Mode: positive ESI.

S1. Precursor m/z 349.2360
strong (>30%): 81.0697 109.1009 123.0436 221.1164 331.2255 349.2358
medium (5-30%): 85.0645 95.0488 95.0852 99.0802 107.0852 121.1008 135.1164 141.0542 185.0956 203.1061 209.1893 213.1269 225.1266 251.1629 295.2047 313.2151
Ion C21H33O4+, likely [M+H]+ of C21H32O4; structure open. Likely class: Prenol lipids. (p = 0.81). tR 5.6 min.
Annotated peaks: m/z 81.0697 C6H9+; m/z 85.0645 C5H9O+; m/z 95.0488 C6H7O+; m/z 95.0852 C7H11+; m/z 99.0802 C6H11O+; m/z 107.0852 C8H11+; m/z 109.1009 C8H13+; m/z 121.1008 C9H13+; m/z 123.0436 C7H7O2+; m/z 135.1164 C10H15+; m/z 141.0542 C7H9O3+; m/z 185.0956 C13H13O+; m/z 203.1061 C13H15O2+; m/z 209.1893 C14H25O+; m/z 221.1164 C13H17O3+; m/z 251.1629 C15H23O3+ (loss of C6H10O); m/z 295.2047 C21H27O+ (loss of 3 H2O); m/z 313.2151 C21H29O2+ (loss of 2 H2O); m/z 331.2255 C21H31O3+ (loss of H2O); m/z 349.2358 C21H33O4+ (precursor)

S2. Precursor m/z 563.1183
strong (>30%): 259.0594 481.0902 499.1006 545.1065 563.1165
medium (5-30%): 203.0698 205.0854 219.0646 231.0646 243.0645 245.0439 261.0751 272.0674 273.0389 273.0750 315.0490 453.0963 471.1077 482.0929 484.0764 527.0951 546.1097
Ion C29H23O12+, likely [M+H]+ of C29H22O12; structure open. (p = 0.94). tR 5.6 min.
Annotated peaks: m/z 203.0698 C12H11O3+; m/z 205.0854 C12H13O3+; m/z 219.0646 C12H11O4+; m/z 231.0646 C13H11O4+; m/z 243.0645 C14H11O4+; m/z 245.0439 C13H9O5+; m/z 259.0594 C14H11O5+; m/z 261.0751 C14H13O5+; m/z 272.0674 C15H12O5+•; m/z 273.0389 C14H9O6+; m/z 273.0750 C15H13O5+; m/z 315.0490 C16H11O7+; m/z 453.0963 C27H17O7+; m/z 471.1077 C27H19O8+ (loss of C2H4O4); m/z 481.0902 C28H17O8+ (loss of CH6O4); m/z 484.0764 C27H16O9+•; m/z 499.1006 C28H19O9+ (loss of CH2O2 + H2O); m/z 527.0951 C29H19O10+ (loss of 2 H2O); m/z 545.1065 C29H21O11+ (loss of H2O); m/z 563.1165 C29H23O12+ (precursor)

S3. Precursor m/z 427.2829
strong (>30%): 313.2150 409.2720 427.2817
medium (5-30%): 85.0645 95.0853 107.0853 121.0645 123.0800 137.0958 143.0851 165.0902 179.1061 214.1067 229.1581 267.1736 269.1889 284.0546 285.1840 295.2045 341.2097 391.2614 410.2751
The ion is C27H39O4+. (p = 1.00). tR 5.4 min.
Annotated peaks: m/z 85.0645 C5H9O+; m/z 95.0853 C7H11+; m/z 107.0853 C8H11+; m/z 121.0645 C8H9O+; m/z 123.0800 C8H11O+; m/z 137.0958 C9H13O+; m/z 143.0851 C11H11+; m/z 165.0902 C10H13O2+; m/z 179.1061 C11H15O2+; m/z 229.1581 C16H21O+; m/z 267.1736 C19H23O+; m/z 269.1889 C19H25O+; m/z 285.1840 C19H25O2+; m/z 295.2045 C21H27O+; m/z 313.2150 C21H29O2+; m/z 341.2097 C22H29O3+ (loss of C5H10O); m/z 391.2614 C27H35O2+ (loss of 2 H2O); m/z 409.2720 C27H37O3+ (loss of H2O); m/z 427.2817 C27H39O4+ (precursor)

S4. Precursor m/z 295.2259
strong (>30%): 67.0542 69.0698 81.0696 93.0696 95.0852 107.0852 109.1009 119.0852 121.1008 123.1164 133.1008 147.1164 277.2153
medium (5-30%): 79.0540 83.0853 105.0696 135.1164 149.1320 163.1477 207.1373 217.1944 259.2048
The ion is C18H31O3+. (p = 1.00). tR 5.4 min.
Annotated peaks: m/z 67.0542 C5H7+; m/z 69.0698 C5H9+; m/z 79.0540 C6H7+; m/z 81.0696 C6H9+; m/z 83.0853 C6H11+; m/z 93.0696 C7H9+; m/z 95.0852 C7H11+; m/z 105.0696 C8H9+; m/z 107.0852 C8H11+; m/z 109.1009 C8H13+; m/z 119.0852 C9H11+; m/z 121.1008 C9H13+; m/z 123.1164 C9H15+; m/z 133.1008 C10H13+; m/z 135.1164 C10H15+; m/z 147.1164 C11H15+; m/z 149.1320 C11H17+; m/z 163.1477 C12H19+; m/z 207.1373 C13H19O2+ (loss of C5H12O); m/z 217.1944 C16H25+ (loss of C2H6O3); m/z 259.2048 C18H27O+ (loss of 2 H2O); m/z 277.2153 C18H29O2+ (loss of H2O)

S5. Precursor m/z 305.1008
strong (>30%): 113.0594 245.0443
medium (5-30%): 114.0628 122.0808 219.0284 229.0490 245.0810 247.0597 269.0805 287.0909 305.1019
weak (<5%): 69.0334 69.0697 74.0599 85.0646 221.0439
Ion C16H17O6+, likely [M+H]+ of C16H16O6; structure open. (p = 0.91). tR 5.6 min.
Annotated peaks: m/z 69.0334 C4H5O+; m/z 85.0646 C5H9O+; m/z 113.0594 C6H9O2+; m/z 219.0284 C11H7O5+ (loss of C5H10O); m/z 229.0490 C13H9O4+ (loss of C3H8O2); m/z 245.0443 C13H9O5+ (loss of C3H8O); m/z 245.0810 C14H13O4+ (loss of C2H4O2); m/z 247.0597 C13H11O5+ (loss of C3H6O); m/z 269.0805 C16H13O4+ (loss of 2 H2O); m/z 287.0909 C16H15O5+ (loss of H2O); m/z 305.1019 C16H17O6+ (precursor)

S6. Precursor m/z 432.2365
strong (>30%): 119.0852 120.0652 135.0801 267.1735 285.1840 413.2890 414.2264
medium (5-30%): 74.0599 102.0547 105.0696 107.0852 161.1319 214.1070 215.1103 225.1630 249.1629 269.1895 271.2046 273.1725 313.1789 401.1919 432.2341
The ion is C24H34NO6+. (p = 1.00). tR 5.6 min.
Annotated peaks: m/z 74.0599 C3H8NO+; m/z 102.0547 C4H8NO2+; m/z 105.0696 C8H9+; m/z 107.0852 C8H11+; m/z 119.0852 C9H11+; m/z 120.0652 C4H10NO3+; m/z 135.0801 C9H11O+; m/z 161.1319 C12H17+; m/z 214.1070 C10H16NO4+; m/z 225.1630 C17H21+; m/z 249.1629 C19H21+; m/z 267.1735 C19H23O+; m/z 269.1895 C19H25O+; m/z 271.2046 C19H27O+; m/z 273.1725 C17H23NO2+•; m/z 285.1840 C19H25O2+; m/z 313.1789 C20H25O3+; m/z 414.2264 C24H32NO5+ (loss of H2O); m/z 432.2341 C24H34NO6+ (precursor)

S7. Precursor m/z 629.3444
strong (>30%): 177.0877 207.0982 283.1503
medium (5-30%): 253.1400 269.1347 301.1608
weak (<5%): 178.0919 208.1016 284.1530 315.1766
Unassigned. tR 5.5 min.

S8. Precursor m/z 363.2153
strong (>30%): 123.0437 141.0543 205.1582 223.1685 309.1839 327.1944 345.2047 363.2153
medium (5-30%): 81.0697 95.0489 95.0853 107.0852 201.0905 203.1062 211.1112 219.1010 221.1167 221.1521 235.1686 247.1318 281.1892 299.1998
Ion C21H31O5+, likely [M+H]+ of C21H30O5; structure open. Likely class: Prenol lipids. (p = 0.97). tR 5.4 min.
Annotated peaks: m/z 81.0697 C6H9+; m/z 95.0489 C6H7O+; m/z 95.0853 C7H11+; m/z 107.0852 C8H11+; m/z 123.0437 C7H7O2+; m/z 141.0543 C7H9O3+; m/z 201.0905 C13H13O2+; m/z 203.1062 C13H15O2+; m/z 205.1582 C14H21O+; m/z 219.1010 C13H15O3+; m/z 221.1167 C13H17O3+; m/z 221.1521 C14H21O2+; m/z 223.1685 C14H23O2+; m/z 235.1686 C15H23O2+; m/z 247.1318 C15H19O3+; m/z 281.1892 C20H25O+ (loss of CH6O4); m/z 299.1998 C20H27O2+ (loss of CH2O2 + H2O); m/z 309.1839 C21H25O2+ (loss of 3 H2O); m/z 327.1944 C21H27O3+ (loss of 2 H2O); m/z 345.2047 C21H29O4+ (loss of H2O); m/z 363.2153 C21H31O5+ (precursor)
Ranked candidates for C21H30O5 [M+H]+: Tricycloalternarene K, CC(CCCC(C)C1=CCC2(C)OC3=C(CC12)C(=O)CCC3O)C(=O)O: 8%; CC(CCCC(C)C1=CCC2(C)OC3=C(CC12)C(=O)C(O)CC3)C(=O)O: 4%; CC(C=O)=CCCC(C)C1=CCC(C)(O)C1CC1=C(O)CCC(O)C1=O: 3%; none of these: 85%

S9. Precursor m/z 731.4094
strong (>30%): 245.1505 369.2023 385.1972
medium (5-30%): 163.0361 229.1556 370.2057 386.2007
Not annotated. tR 5.4 min.

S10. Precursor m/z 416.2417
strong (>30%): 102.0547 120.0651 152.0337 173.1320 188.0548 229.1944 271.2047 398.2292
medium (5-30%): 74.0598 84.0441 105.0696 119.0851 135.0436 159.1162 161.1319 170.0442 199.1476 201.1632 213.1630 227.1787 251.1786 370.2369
The ion is C24H34NO5+. (p = 0.99). tR 5.4 min.
Annotated peaks: m/z 74.0598 C3H8NO+; m/z 84.0441 C4H6NO+; m/z 102.0547 C4H8NO2+; m/z 105.0696 C8H9+; m/z 119.0851 C9H11+; m/z 120.0651 C4H10NO3+; m/z 135.0436 C8H7O2+; m/z 152.0337 C7H6NO3+; m/z 159.1162 C12H15+; m/z 161.1319 C12H17+; m/z 170.0442 C7H8NO4+; m/z 173.1320 C13H17+; m/z 188.0548 C7H10NO5+; m/z 199.1476 C15H19+; m/z 201.1632 C15H21+; m/z 213.1630 C16H21+; m/z 227.1787 C17H23+; m/z 229.1944 C17H25+; m/z 251.1786 C19H23+; m/z 271.2047 C19H27O+; m/z 370.2369 C23H32NO3+ (loss of CH2O2)

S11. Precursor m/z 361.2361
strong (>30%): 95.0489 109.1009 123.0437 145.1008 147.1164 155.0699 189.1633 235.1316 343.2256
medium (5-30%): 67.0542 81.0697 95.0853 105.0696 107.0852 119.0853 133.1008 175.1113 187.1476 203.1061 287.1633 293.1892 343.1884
The ion is C22H33O4+. Likely class: Prenol lipids. (p = 1.00). tR 5.6 min.
Annotated peaks: m/z 67.0542 C5H7+; m/z 81.0697 C6H9+; m/z 95.0489 C6H7O+; m/z 95.0853 C7H11+; m/z 105.0696 C8H9+; m/z 107.0852 C8H11+; m/z 109.1009 C8H13+; m/z 119.0853 C9H11+; m/z 123.0437 C7H7O2+; m/z 133.1008 C10H13+; m/z 145.1008 C11H13+; m/z 147.1164 C11H15+; m/z 155.0699 C8H11O3+; m/z 175.1113 C12H15O+; m/z 187.1476 C14H19+; m/z 189.1633 C14H21+; m/z 203.1061 C13H15O2+; m/z 235.1316 C14H19O3+; m/z 287.1633 C18H23O3+ (loss of C4H10O); m/z 293.1892 C21H25O+ (loss of CH8O3); m/z 343.2256 C22H31O3+ (loss of H2O)

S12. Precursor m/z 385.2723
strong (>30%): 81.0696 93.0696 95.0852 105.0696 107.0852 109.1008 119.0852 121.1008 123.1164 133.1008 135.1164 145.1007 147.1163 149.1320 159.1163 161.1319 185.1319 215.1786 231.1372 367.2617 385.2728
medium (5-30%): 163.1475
The ion is C25H37O3+. Likely class: Prenol lipids. (p = 1.00). tR 5.5 min.
Annotated peaks: m/z 81.0696 C6H9+; m/z 93.0696 C7H9+; m/z 95.0852 C7H11+; m/z 105.0696 C8H9+; m/z 107.0852 C8H11+; m/z 109.1008 C8H13+; m/z 119.0852 C9H11+; m/z 121.1008 C9H13+; m/z 123.1164 C9H15+; m/z 133.1008 C10H13+; m/z 135.1164 C10H15+; m/z 145.1007 C11H13+; m/z 147.1163 C11H15+; m/z 149.1320 C11H17+; m/z 159.1163 C12H15+; m/z 161.1319 C12H17+; m/z 163.1475 C12H19+; m/z 185.1319 C14H17+; m/z 215.1786 C16H23+; m/z 231.1372 C15H19O2+; m/z 367.2617 C25H35O2+ (loss of H2O); m/z 385.2728 C25H37O3+ (precursor)

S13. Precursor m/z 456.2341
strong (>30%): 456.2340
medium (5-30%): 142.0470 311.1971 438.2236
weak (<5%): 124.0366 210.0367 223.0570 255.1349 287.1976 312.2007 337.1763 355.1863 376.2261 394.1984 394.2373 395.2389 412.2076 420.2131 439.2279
Ion C24H35NNaO6+, likely [M+Na]+ of C24H35NO6; structure open. (p = 0.95). tR 5.4 min.
Annotated peaks: m/z 142.0470 C4H9NNaO3+; m/z 210.0367 C7H9NNaO5+; m/z 223.0570 C9H12NaO5+; m/z 287.1976 C17H28NaO2+; m/z 311.1971 C19H28NaO2+; m/z 337.1763 C20H26NaO3+; m/z 355.1863 C20H28NaO4+; m/z 412.2076 C22H31NNaO5+ (loss of C2H4O); m/z 438.2236 C24H33NNaO5+ (loss of H2O); m/z 456.2340 C24H35NNaO6+ (precursor)

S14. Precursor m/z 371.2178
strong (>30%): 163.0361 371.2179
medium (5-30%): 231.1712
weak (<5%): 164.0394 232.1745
Ion C21H32NaO4+, likely [M+Na]+ of C21H32O4; structure open. (p = 0.91). tR 5.6 min.
Annotated peaks: m/z 163.0361 C7H8NaO3+; m/z 231.1712 C14H24NaO+; m/z 371.2179 C21H32NaO4+ (precursor)
Ranked candidates for C21H32O4 [M+Na]+: ACTG toxin B, CC(C)=CCC=C(C)C1CCC(C)(O)C1CC1=C(O)CCC(O)C1=O: 6%; CC(C)=CCCC(C)C1(O)CCC2(C)OC3=C(CC21)C(=O)C(O)CC3: 6%; Tricycloalternarene I, CC(C)=CCCC(C)(O)C1CCC2(C)OC3=C(CC12)C(=O)C(O)CC3: 4%; none of these: 84%

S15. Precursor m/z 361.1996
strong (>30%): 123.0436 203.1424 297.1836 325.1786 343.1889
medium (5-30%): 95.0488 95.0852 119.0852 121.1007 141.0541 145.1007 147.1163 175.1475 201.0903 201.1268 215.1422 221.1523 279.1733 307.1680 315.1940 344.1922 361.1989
The ion is C21H29O5+. Likely class: Prenol lipids. (p = 1.00). tR 5.5 min.
Annotated peaks: m/z 95.0488 C6H7O+; m/z 95.0852 C7H11+; m/z 119.0852 C9H11+; m/z 121.1007 C9H13+; m/z 123.0436 C7H7O2+; m/z 141.0541 C7H9O3+; m/z 145.1007 C11H13+; m/z 147.1163 C11H15+; m/z 175.1475 C13H19+; m/z 201.0903 C13H13O2+; m/z 201.1268 C14H17O+; m/z 203.1424 C14H19O+; m/z 215.1422 C15H19O+; m/z 221.1523 C14H21O2+; m/z 279.1733 C20H23O+ (loss of CH6O4); m/z 297.1836 C20H25O2+ (loss of CH2O2 + H2O); m/z 307.1680 C21H23O2+ (loss of 3 H2O); m/z 315.1940 C20H27O3+ (loss of CH2O2); m/z 325.1786 C21H25O3+ (loss of 2 H2O); m/z 343.1889 C21H27O4+ (loss of H2O); m/z 361.1989 C21H29O5+ (precursor)

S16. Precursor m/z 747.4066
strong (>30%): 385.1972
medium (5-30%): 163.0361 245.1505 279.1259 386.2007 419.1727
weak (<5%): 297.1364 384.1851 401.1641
The ion is C42H60NaO10+. Likely class: Naphthopyrans. (p = 0.97). tR 5.4 min.
Annotated peaks: m/z 163.0361 C7H8NaO3+; m/z 245.1505 C14H22NaO2+; m/z 385.1972 C21H30NaO5+

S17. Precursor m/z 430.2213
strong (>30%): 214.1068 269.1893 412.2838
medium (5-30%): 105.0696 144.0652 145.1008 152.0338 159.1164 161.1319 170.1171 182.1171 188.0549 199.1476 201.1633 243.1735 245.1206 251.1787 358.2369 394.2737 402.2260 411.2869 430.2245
Ion C24H32NO6+, likely [M+H]+ of C24H31NO6; structure open. (p = 0.90). tR 5.4 min.
Annotated peaks: m/z 105.0696 C8H9+; m/z 144.0652 C6H10NO3+; m/z 145.1008 C11H13+; m/z 152.0338 C7H6NO3+; m/z 159.1164 C12H15+; m/z 161.1319 C12H17+; m/z 170.1171 C9H16NO2+; m/z 182.1171 C10H16NO2+; m/z 188.0549 C7H10NO5+; m/z 199.1476 C15H19+; m/z 201.1633 C15H21+; m/z 214.1068 C10H16NO4+; m/z 243.1735 C17H23O+; m/z 251.1787 C19H23+; m/z 269.1893 C19H25O+; m/z 358.2369 C22H32NO3+ (loss of C2O3); m/z 402.2260 C23H32NO5+ (loss of CO); m/z 430.2245 C24H32NO6+ (precursor)

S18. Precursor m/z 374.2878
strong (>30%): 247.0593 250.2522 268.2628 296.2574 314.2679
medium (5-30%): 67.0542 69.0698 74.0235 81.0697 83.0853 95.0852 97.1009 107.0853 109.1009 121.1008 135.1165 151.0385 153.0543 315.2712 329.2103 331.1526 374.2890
Ion C20H40NO5+, likely [M+H]+ of C20H39NO5; structure open. Likely class: Carboxylic acids and derivatives. (p = 0.94). tR 5.4 min.
Annotated peaks: m/z 67.0542 C5H7+; m/z 69.0698 C5H9+; m/z 74.0235 C2H4NO2+; m/z 81.0697 C6H9+; m/z 83.0853 C6H11+; m/z 95.0852 C7H11+; m/z 97.1009 C7H13+; m/z 107.0853 C8H11+; m/z 109.1009 C8H13+; m/z 121.1008 C9H13+; m/z 135.1165 C10H15+; m/z 151.0385 C8H7O3+; m/z 153.0543 C8H9O3+; m/z 250.2522 C17H32N+; m/z 268.2628 C17H34NO+; m/z 296.2574 C18H34NO2+ (loss of C2H6O3); m/z 314.2679 C18H36NO3+ (loss of C2H4O2); m/z 374.2890 C20H40NO5+ (precursor)
Ranked candidates for C20H39NO5 [M+H]+: CCCCCCCCCCCCCC(CC(O)C(N)C(=O)O)OC(C)=O (in silico): 12%; none of these: 88%

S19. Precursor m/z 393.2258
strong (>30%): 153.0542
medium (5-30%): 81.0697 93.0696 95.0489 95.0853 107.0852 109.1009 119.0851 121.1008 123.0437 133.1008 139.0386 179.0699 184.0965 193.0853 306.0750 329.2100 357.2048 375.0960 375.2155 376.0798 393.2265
The ion is C22H33O6+. (p = 1.00). tR 5.4 min.
Annotated peaks: m/z 81.0697 C6H9+; m/z 93.0696 C7H9+; m/z 95.0489 C6H7O+; m/z 95.0853 C7H11+; m/z 107.0852 C8H11+; m/z 109.1009 C8H13+; m/z 119.0851 C9H11+; m/z 121.1008 C9H13+; m/z 123.0437 C7H7O2+; m/z 133.1008 C10H13+; m/z 139.0386 C7H7O3+; m/z 153.0542 C8H9O3+; m/z 179.0699 C10H11O3+; m/z 193.0853 C11H13O3+; m/z 329.2100 C21H29O3+ (loss of CH2O2 + H2O); m/z 357.2048 C22H29O4+ (loss of 2 H2O); m/z 375.2155 C22H31O5+ (loss of H2O); m/z 393.2265 C22H33O6+ (precursor)

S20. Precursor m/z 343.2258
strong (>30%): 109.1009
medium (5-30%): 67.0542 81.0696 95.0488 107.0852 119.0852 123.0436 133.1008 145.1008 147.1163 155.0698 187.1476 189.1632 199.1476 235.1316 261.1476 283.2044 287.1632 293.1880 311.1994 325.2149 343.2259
The ion is C22H31O3+. Likely class: Prenol lipids. (p = 1.00). tR 5.6 min.
Annotated peaks: m/z 67.0542 C5H7+; m/z 81.0696 C6H9+; m/z 95.0488 C6H7O+; m/z 107.0852 C8H11+; m/z 109.1009 C8H13+; m/z 119.0852 C9H11+; m/z 123.0436 C7H7O2+; m/z 133.1008 C10H13+; m/z 145.1008 C11H13+; m/z 147.1163 C11H15+; m/z 155.0698 C8H11O3+; m/z 187.1476 C14H19+; m/z 189.1632 C14H21+; m/z 199.1476 C15H19+; m/z 235.1316 C14H19O3+; m/z 261.1476 C16H21O3+ (loss of C6H10); m/z 283.2044 C20H27O+ (loss of C2H4O2); m/z 287.1632 C18H23O3+ (loss of C4H8); m/z 311.1994 C21H27O2+ (loss of CH4O); m/z 325.2149 C22H29O2+ (loss of H2O); m/z 343.2259 C22H31O3+ (precursor)

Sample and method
Source: Alternaria
Instrument: Q Exactive
Study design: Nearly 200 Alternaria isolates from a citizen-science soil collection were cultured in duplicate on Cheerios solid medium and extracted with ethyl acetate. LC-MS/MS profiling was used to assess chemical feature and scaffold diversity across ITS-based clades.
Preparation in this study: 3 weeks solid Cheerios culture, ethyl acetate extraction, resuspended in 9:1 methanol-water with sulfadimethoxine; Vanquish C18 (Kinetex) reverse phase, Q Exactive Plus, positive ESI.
Extract: ethyl acetate
Material: fungal culture extract
Time: 3 weeks
Method: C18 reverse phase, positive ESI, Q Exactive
Title: Chemical and Genetic Fungal Diversity
Repository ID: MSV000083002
